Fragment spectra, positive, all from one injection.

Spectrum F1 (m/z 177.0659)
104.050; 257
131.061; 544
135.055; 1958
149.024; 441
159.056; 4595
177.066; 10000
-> C9H9N2O2+; most likely C9H8N2O2 as [M+H]+. No structure assigned. Eluted at 188 s.
Peaks: 177.066: precursor | 159.056: C9H7N2O+ (H2O lost) | 135.055: C7H7N2O+ (C2H2O lost) | 131.061: C8H7N2+ (CH2O2 lost) | 104.050: C7H6N+ (C2H3NO2 lost)

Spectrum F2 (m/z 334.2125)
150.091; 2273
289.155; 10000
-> Tentative composition C18H28N3O3+. Eluted at 213 s.
Peaks: 289.155: C16H21N2O3+ (C2H7N lost) | 150.091: C9H12NO+

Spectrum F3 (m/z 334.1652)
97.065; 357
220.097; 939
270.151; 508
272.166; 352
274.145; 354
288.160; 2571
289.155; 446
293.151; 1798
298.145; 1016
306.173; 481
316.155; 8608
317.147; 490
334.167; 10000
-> C18H24NO5+; most likely C18H23NO5 as [M+H]+. No structure assigned. Eluted at 275 s.
Peaks: 334.167: precursor | 316.155: C18H22NO4+ (H2O lost) | 298.145: C18H20NO3+ (2 H2O lost) | 288.160: C17H22NO3+ (CH2O2 lost) | 274.145: C16H20NO3+ (C2H4O2 lost) | 272.166: C17H22NO2+ (CH2O3 lost) | 220.097: C12H14NO3+ | 97.065: C6H9O+

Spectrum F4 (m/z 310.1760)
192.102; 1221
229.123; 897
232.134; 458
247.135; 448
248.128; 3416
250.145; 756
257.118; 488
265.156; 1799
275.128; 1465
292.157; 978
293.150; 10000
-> Tentative composition C15H24N3O4+. Eluted at 287 s.
Peaks: 293.150: C15H21N2O4+ (NH3 lost) | 265.156: C14H21N2O3+ (CH3NO lost) | 250.145: C14H20NO3+ (CH4N2O lost) | 248.128: C14H18NO3+ (CH6N2O lost) | 232.134: C14H18NO2+ (CH6N2O2 lost) | 192.102: C11H14NO2+

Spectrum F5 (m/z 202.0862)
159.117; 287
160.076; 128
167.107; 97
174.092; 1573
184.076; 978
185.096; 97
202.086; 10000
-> Best formula C12H11NO2 as [M+H]+; not identified further. Eluted at 288 s.
Peaks: 202.086: precursor | 184.076: C12H10NO+ (H2O lost) | 174.092: C11H12NO+ (CO lost) | 160.076: C10H10NO+ (C2H2O lost)

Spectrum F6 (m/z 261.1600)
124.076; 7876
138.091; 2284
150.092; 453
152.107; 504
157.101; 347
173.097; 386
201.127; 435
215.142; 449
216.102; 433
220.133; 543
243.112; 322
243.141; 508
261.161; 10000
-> Composition C15H21N2O2+; not identified further. Eluted at 295 s.
Peaks: 261.161: precursor | 220.133: C13H18NO2+ (C2H3N lost) | 216.102: C13H14NO2+ (C2H7N lost) | 201.127: C14H17O+ (CH4N2O lost) | 173.097: C12H13O+ (C3H8N2O lost) | 157.101: C12H13+ | 152.107: C9H14NO+ | 150.092: C9H12NO+ | 138.091: C8H12NO+ | 124.076: C7H10NO+

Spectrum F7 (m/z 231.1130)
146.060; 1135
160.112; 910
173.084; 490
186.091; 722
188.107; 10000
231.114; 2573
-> C13H15N2O2+; most likely C13H14N2O2 as [M+H]+. No structure assigned. Eluted at 300 s.
Peaks: 231.114: precursor | 188.107: C12H14NO+ (HNCO lost) | 186.091: C12H12NO+ (CH3NO lost) | 160.112: C11H14N+ (C2HNO2 lost) | 146.060: C9H8NO+ (C4H7NO lost)

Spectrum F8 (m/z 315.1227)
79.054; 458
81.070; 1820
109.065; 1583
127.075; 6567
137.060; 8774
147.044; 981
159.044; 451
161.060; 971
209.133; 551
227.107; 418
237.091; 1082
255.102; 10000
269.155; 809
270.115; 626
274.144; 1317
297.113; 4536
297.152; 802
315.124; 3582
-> Composition C18H19O5+; not identified further. Eluted at 306 s.
Peaks: 315.124: precursor | 297.113: C18H17O4+ (H2O lost) | 255.102: C16H15O3+ (C2H4O2 lost) | 237.091: C16H13O2+ (C2H6O3 lost) | 227.107: C15H15O2+ (C3H4O3 lost) | 209.133: C16H17+ | 161.060: C10H9O2+ | 159.044: C10H7O2+ | 147.044: C9H7O2+ | 137.060: C8H9O2+ | 127.075: C7H11O2+ | 109.065: C7H9O+ | 81.070: C6H9+ | 79.054: C6H7+

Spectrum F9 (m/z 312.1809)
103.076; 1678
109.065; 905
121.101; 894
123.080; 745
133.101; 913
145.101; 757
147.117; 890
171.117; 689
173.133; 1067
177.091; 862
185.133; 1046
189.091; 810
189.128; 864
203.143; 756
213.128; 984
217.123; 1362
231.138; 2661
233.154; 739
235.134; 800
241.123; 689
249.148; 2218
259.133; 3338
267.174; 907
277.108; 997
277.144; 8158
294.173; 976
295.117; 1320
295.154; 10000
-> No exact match. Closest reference: Ambrosic acid, C=C(C(=O)O)C1CC2(C)C(=O)CCC23OC1CC3C ([M+NH4]+ 282.1700), shifted by +30.0106 (+CH2O). So [M+NH4]+ of C16H22O5. Treat the relationship as a lead only. Eluted at 315 s.
Peaks: 295.154: C16H23O5+ (NH3 lost) | 277.144: C16H21O4+ (H2O + NH3 lost) | 259.133: C16H19O3+ (2 H2O + NH3 lost) | 249.148: C15H21O3+ (CH5NO2 lost) | 241.123: C16H17O2+ (H9NO3 lost) | 231.138: C15H19O2+ (CH7NO3 lost) | 217.123: C14H17O2+ (C2H9NO3 lost) | 213.128: C15H17O+ (CH9NO4 lost) | 203.143: C14H19O+ | 189.128: C13H17O+ | 185.133: C14H17+ | 177.091: C11H13O2+ | 173.133: C13H17+ | 147.117: C11H15+ | 145.101: C11H13+ | 133.101: C10H13+ | 123.080: C8H11O+ | 109.065: C7H9O+

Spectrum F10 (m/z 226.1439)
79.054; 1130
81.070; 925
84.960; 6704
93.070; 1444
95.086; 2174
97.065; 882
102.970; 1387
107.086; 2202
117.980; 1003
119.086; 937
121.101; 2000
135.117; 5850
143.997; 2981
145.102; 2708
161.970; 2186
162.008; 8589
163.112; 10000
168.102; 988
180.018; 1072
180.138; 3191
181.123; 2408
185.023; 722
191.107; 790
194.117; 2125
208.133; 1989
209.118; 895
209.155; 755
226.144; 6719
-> Composition C12H20NO3+; not identified further. Eluted at 319 s.
Peaks: 226.144: precursor | 209.118: C12H17O3+ (NH3 lost) | 208.133: C12H18NO2+ (H2O lost) | 194.117: C11H16NO2+ (CH4O lost) | 191.107: C12H15O2+ (H2O + NH3 lost) | 181.123: C11H17O2+ (CH3NO lost) | 180.138: C11H18NO+ (CH2O2 lost) | 168.102: C9H14NO2+ (C3H6O lost) | 163.112: C11H15O+ (CH5NO2 lost) | 145.102: C11H13+ (CH7NO3 lost) | 135.117: C10H15+ (C2H5NO3 lost) | 121.101: C9H13+ | 119.086: C9H11+ | 107.086: C8H11+ | 97.065: C6H9O+ | 95.086: C7H11+ | 93.070: C7H9+ | 81.070: C6H9+ | 79.054: C6H7+

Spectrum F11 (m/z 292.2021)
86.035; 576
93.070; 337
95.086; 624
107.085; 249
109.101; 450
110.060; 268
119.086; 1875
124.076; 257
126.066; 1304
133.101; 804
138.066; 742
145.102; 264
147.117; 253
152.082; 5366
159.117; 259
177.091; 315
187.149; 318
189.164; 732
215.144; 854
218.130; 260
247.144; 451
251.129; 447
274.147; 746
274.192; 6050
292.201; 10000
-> Composition C16H26N3O2+; not identified further. Eluted at 322 s.
Peaks: 292.201: precursor | 274.192: C16H24N3O+ (H2O lost) | 247.144: C14H19N2O2+ (C2H7N lost) | 218.130: C12H16N3O+ (C4H10O lost) | 215.144: C15H19O+ (CH7N3O lost) | 189.164: C14H21+ | 187.149: C14H19+ | 177.091: C11H13O2+ | 159.117: C12H15+ | 152.082: C7H10N3O+ | 147.117: C11H15+ | 145.102: C11H13+ | 138.066: C6H8N3O+ | 133.101: C10H13+ | 126.066: C5H8N3O+ | 124.076: C7H10NO+ | 119.086: C9H11+ | 110.060: C6H8NO+ | 109.101: C8H13+ | 107.085: C8H11+ | 95.086: C7H11+ | 93.070: C7H9+

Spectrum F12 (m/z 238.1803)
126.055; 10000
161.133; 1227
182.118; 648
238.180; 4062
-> C14H24NO2+; most likely C14H23NO2 as [M+H]+. No structure assigned. Eluted at 325 s.
Peaks: 238.180: precursor | 182.118: C10H16NO2+ (C4H8 lost) | 161.133: C12H17+ (C2H7NO2 lost) | 126.055: C6H8NO2+

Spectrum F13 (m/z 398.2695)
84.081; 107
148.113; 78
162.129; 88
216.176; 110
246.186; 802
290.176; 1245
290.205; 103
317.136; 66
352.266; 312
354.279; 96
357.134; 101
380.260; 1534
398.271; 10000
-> Composition C25H36NO3+; not identified further. Eluted at 353 s.
Peaks: 398.271: precursor | 380.260: C25H34NO2+ (H2O lost) | 354.279: C24H36NO+ (CO2 lost) | 290.176: C17H24NO3+ | 246.186: C16H24NO+ | 216.176: C15H22N+ | 162.129: C11H16N+ | 148.113: C10H14N+ | 84.081: C5H10N+

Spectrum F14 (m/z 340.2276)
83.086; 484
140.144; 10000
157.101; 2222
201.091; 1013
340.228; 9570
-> C22H30NO2+; most likely C22H29NO2 as [M+H]+. No structure assigned. Eluted at 360 s.
Peaks: 340.228: precursor | 201.091: C13H13O2+ | 157.101: C12H13+ | 140.144: C9H18N+ | 83.086: C6H11+

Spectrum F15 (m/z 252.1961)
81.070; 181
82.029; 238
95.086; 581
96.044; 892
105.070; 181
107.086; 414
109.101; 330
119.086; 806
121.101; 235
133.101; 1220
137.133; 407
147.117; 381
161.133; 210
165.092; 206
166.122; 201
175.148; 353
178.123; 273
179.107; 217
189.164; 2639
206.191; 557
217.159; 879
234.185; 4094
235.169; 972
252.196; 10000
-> Composition C15H26NO2+; not identified further. Eluted at 362 s.
Peaks: 252.196: precursor | 235.169: C15H23O2+ (NH3 lost) | 234.185: C15H24NO+ (H2O lost) | 217.159: C15H21O+ (H2O + NH3 lost) | 206.191: C14H24N+ (CH2O2 lost) | 189.164: C14H21+ (CH5NO2 lost) | 179.107: C11H15O2+ (C4H11N lost) | 178.123: C11H16NO+ (C4H10O lost) | 175.148: C13H19+ (C2H7NO2 lost) | 166.122: C10H16NO+ (C5H10O lost) | 165.092: C10H13O2+ (C5H13N lost) | 161.133: C12H17+ (C3H9NO2 lost) | 147.117: C11H15+ | 137.133: C10H17+ | 133.101: C10H13+ | 121.101: C9H13+ | 119.086: C9H11+ | 109.101: C8H13+ | 107.086: C8H11+ | 105.070: C8H9+ | 96.044: C5H6NO+ | 95.086: C7H11+ | 82.029: C4H4NO+ | 81.070: C6H9+

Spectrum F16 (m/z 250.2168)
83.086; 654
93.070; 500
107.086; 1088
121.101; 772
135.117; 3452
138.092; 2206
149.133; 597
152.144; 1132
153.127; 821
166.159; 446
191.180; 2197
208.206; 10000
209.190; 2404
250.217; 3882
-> Composition C16H28NO+; not identified further. Eluted at 569 s.
Peaks: 250.217: precursor | 209.190: C14H25O+ (C2H3N lost) | 208.206: C14H26N+ (C2H2O lost) | 191.180: C14H23+ (C2H5NO lost) | 166.159: C11H20N+ (C5H8O lost) | 153.127: C10H17O+ (C6H11N lost) | 152.144: C10H18N+ (C6H10O lost) | 149.133: C11H17+ | 138.092: C8H12NO+ | 135.117: C10H15+ | 121.101: C9H13+ | 107.086: C8H11+ | 93.070: C7H9+ | 83.086: C6H11+

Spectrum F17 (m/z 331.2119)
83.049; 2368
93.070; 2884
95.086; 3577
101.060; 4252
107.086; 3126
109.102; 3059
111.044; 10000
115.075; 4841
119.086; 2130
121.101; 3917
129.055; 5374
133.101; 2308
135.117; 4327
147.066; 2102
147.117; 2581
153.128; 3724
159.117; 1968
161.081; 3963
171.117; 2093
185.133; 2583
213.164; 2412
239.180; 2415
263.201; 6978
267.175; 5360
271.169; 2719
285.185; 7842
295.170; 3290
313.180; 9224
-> C17H31O6+; most likely C17H30O6 as [M+H]+. No structure assigned. Eluted at 584 s.
Peaks: 213.164: C16H21+ | 185.133: C14H17+ | 171.117: C13H15+ | 161.081: C7H13O4+ | 159.117: C12H15+ | 153.128: C10H17O+ | 147.117: C11H15+ | 147.066: C6H11O4+ | 135.117: C10H15+ | 133.101: C10H13+ | 129.055: C6H9O3+ | 121.101: C9H13+ | 119.086: C9H11+ | 115.075: C6H11O2+ | 111.044: C6H7O2+ | 109.102: C8H13+ | 107.086: C8H11+ | 101.060: C5H9O2+ | 95.086: C7H11+ | 93.070: C7H9+ | 83.049: C5H7O+

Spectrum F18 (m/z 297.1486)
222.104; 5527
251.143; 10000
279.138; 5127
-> Composition C19H21O3+; not identified further. Eluted at 604 s.
Peaks: 279.138: C19H19O2+ (H2O lost) | 251.143: C18H19O+ (CH2O2 lost) | 222.104: C16H14O+•

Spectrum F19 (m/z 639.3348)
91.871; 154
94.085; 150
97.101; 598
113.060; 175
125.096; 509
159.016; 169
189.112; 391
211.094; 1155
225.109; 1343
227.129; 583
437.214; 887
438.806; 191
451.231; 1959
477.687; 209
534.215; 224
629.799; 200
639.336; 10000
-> C31H52NaO12+; most likely C31H52O12 as [M+Na]+. No structure assigned. Likely class: Glycerolipids. Eluted at 606 s.
Peaks: 639.336: precursor | 451.231: C22H36NaO8+ | 437.214: C21H34NaO8+ | 227.129: C12H19O4+ | 225.109: C10H18NaO4+ | 211.094: C9H16NaO4+ | 189.112: C9H17O4+ | 125.096: C8H13O+ | 113.060: C6H9O2+ | 97.101: C7H13+

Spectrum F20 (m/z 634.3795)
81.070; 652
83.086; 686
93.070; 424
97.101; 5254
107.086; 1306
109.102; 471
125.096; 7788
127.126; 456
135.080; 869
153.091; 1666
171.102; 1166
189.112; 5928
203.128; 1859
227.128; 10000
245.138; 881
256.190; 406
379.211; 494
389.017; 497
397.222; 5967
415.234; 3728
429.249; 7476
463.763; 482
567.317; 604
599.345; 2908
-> C31H56NO12+; most likely C31H52O12 as [M+NH4]+. No structure assigned. Eluted at 606 s.
Peaks: 599.345: C31H51O11+ (H2O + NH3 lost) | 567.317: C30H47O10+ (CH9NO2 lost) | 429.249: C22H37O8+ | 415.234: C21H35O8+ | 397.222: C21H33O7+ | 256.190: C14H26NO3+ | 245.138: C12H21O5+ | 227.128: C12H19O4+ | 203.128: C10H19O4+ | 189.112: C9H17O4+ | 171.102: C9H15O3+ | 153.091: C9H13O2+ | 135.080: C9H11O+ | 125.096: C8H13O+ | 109.102: C8H13+ | 107.086: C8H11+ | 97.101: C7H13+ | 93.070: C7H9+ | 83.086: C6H11+ | 81.070: C6H9+

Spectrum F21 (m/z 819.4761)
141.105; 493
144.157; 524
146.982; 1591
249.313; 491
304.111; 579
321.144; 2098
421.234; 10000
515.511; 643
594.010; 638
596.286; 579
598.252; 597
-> Composition C36H78NaO14P2+; not identified further. Likely class: Organic phosphoric acids and derivatives. Eluted at 628 s.
Peaks: 321.144: C12H27NaO6P+

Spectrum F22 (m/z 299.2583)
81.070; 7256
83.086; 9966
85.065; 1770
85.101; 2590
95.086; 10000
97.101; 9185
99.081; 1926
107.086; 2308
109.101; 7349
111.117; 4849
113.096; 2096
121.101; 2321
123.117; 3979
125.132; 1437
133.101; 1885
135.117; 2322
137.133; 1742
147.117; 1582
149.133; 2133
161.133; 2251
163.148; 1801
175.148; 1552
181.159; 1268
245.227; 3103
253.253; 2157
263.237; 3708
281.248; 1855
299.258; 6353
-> Composition C18H35O3+; not identified further. Eluted at 644 s.
Peaks: 299.258: precursor | 281.248: C18H33O2+ (H2O lost) | 263.237: C18H31O+ (2 H2O lost) | 253.253: C17H33O+ (CH2O2 lost) | 245.227: C18H29+ (3 H2O lost) | 181.159: C12H21O+ | 163.148: C12H19+ | 161.133: C12H17+ | 149.133: C11H17+ | 147.117: C11H15+ | 137.133: C10H17+ | 135.117: C10H15+ | 133.101: C10H13+ | 125.132: C9H17+ | 123.117: C9H15+ | 121.101: C9H13+ | 113.096: C7H13O+ | 111.117: C8H15+ | 109.101: C8H13+ | 107.086: C8H11+ | 99.081: C6H11O+ | 97.101: C7H13+ | 95.086: C7H11+ | 85.101: C6H13+ | 85.065: C5H9O+ | 83.086: C6H11+ | 81.070: C6H9+

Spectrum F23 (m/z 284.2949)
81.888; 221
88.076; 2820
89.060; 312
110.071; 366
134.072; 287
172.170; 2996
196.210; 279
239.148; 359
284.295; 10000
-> C18H38NO+; most likely C18H37NO as [M+H]+. No structure assigned. Likely class: Fatty Acyls. Eluted at 679 s.
Chance of each structure for C18H37NO [M+H]+: N-octyldecanamide, CCCCCCCCCC(=O)NCCCCCCCC 30% | Dodecanamide, N-hexyl-, CCCCCCCCCCCC(=O)NCCCCCC 5% | 8-methyl-N-octylnonanamide, CCCCCCCCNC(=O)CCCCCCC(C)C 5% | N-(6-methylheptyl)decanamide, CCCCCCCCCC(=O)NCCCCCC(C)C 4% | something else 56%
Peaks: 284.295: precursor | 172.170: C10H22NO+ | 88.076: C4H10NO+

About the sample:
Source given for the study: environmental samples
Acquired on: Q Exactive
Run details: material: dissolved organic matter from seawater (PPL extract); extract: solid phase extraction (PPL), methanol; method: C18 reverse phase, Q Exactive, positive ESI
Data set: Lab ETNP 2017 and 2018
